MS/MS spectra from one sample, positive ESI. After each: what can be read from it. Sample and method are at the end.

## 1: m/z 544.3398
184.073 100 C5H15NO4P+
104.107 70 C5H14NO+
86.096 20 C5H12N+
125.000 7 C2H6O4P+
185.077 6
544.340 6 precursor
60.081 6 C3H10N+
105.110 4
526.329 3
Annotation?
Lipid: LPC 20:4 (C28H50NO7P, [M+H]+). The chain is known only by its carbons and double bonds. Observed at 306 s.

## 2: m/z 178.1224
178.123 100 precursor
119.049 50 C8H7O+ loss of C3H9N
58.066 19 C3H8N+
91.054 14 C7H7+ loss of C4H9NO
88.022 7
120.054 5
133.103 4
155.977 3
119.087 3
105.071 3 C8H9+ loss of C3H7NO
81.070 2 C6H9+ loss of C5H7NO
116.973 2
93.070 1
121.103 1
121.066 1
95.086 1
123.082 1
59.074 1
109.102 1
What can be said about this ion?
Composition C11H16NO+; not identified further. Observed at 306 s.
Ranked candidates for C11H16NO [M]+: (3-formylphenyl)methyl-trimethylazanium, C[N+](C)(C)Cc1cccc(C=O)c1 28% | (2-formylphenyl)methyl-trimethylazanium, C[N+](C)(C)Cc1ccccc1C=O 27% | trimethyl(phenacyl)azanium, C[N+](C)(C)CC(=O)c1ccccc1 16% | (4-formylphenyl)methyl-trimethylazanium, C[N+](C)(C)Cc1ccc(C=O)cc1 4% | other 25%

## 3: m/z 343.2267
81.070 100 C6H9+
93.070 77 C7H9+
95.085 75 C7H11+
119.086 72 C9H11+
131.086 67 C10H11+
67.055 63 C5H7+
105.070 60 C8H9+
109.101 59 C8H13+
91.054 54 C7H7+
117.071 52
121.101 51 C9H13+
325.215 48 C22H29O2+ loss of H2O
79.054 47 C6H7+
107.085 46 C8H11+
69.070 44 C5H9+
145.101 44 C11H13+
133.103 43
133.063 37
187.151 37
129.072 36
135.118 36
147.119 36
171.120 31
159.118 30
185.135 30
83.086 30 C6H11+
55.055 29 C4H7+
143.087 28
169.104 28
327.237 27
97.066 26 C6H9O+
157.104 25
211.209 24
149.098 24
189.130 23
123.118 23
Best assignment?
Composition C22H31O3+; not identified further. Observed at 308 s.

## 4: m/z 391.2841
149.023 100 C8H5O3+
355.263 28 C24H35O2+ loss of 2 H2O
71.086 17 C5H11+
309.256 15 C23H33+ loss of CH6O4
373.273 13 C24H37O3+ loss of H2O
57.070 12 C4H9+
167.034 10 C8H7O4+
145.101 10 C11H13+
356.266 9
150.027 9
159.119 7
337.252 7 C24H33O+ loss of 3 H2O
81.071 5 C6H9+
95.085 5 C7H11+
155.010 5
147.117 5 C11H15+
357.277 5
161.132 5 C12H17+
149.132 4 C11H17+
133.101 4 C10H13+
109.101 4 C8H13+
374.277 4
137.046 4
310.260 4
107.085 4
105.070 4
213.164 3
215.183 3
135.117 3
121.101 3
199.148 3
319.241 3
173.133 3
119.086 3
131.087 3
201.164 2
What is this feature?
Composition C24H39O4+; not identified further. Class: Steroids and steroid derivatives. Observed at 307 s.

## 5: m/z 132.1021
86.096 100 C5H12N+ loss of CH2O2
88.004 16
97.009 13
89.002 8
87.101 7
121.966 7
62.929 6
98.007 5
69.070 5 C5H9+ loss of CH5NO2
115.964 4
132.102 3 precursor
117.959 2
64.928 2
What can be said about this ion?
Likely formula C6H13NO2 ([M+H]+, ion C6H14NO2+). Class: Carboxylic acids and derivatives. Observed at 307 s.
Ranked candidates for C6H13NO2 [M+H]+: Leucine, CC(C)CC(N)C(=O)O 13% | Isoleucine, CCC(C)C(N)C(=O)O 6% | Norleucine, CCCCC(N)C(=O)O 4% | other 77%

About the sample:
Species: Mus musculus
Instrument: Q-Exactive
Study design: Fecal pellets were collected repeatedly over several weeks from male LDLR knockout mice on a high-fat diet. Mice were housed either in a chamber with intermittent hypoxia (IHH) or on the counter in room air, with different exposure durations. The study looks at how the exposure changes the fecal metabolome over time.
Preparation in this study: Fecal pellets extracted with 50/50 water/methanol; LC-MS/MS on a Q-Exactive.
Dose: 8 weeks
Extract: 50/50 water/methanol
Material: feces
Time: collection 6
Treatment: room air control
Cage: 3
Setting: On counter
Medium: high-fat diet
Genotype: LDLR knockout
Latitude and longitude as deposited: 32.84 N, 117.26 W
Dataset: Mouse Fecal Metabolites
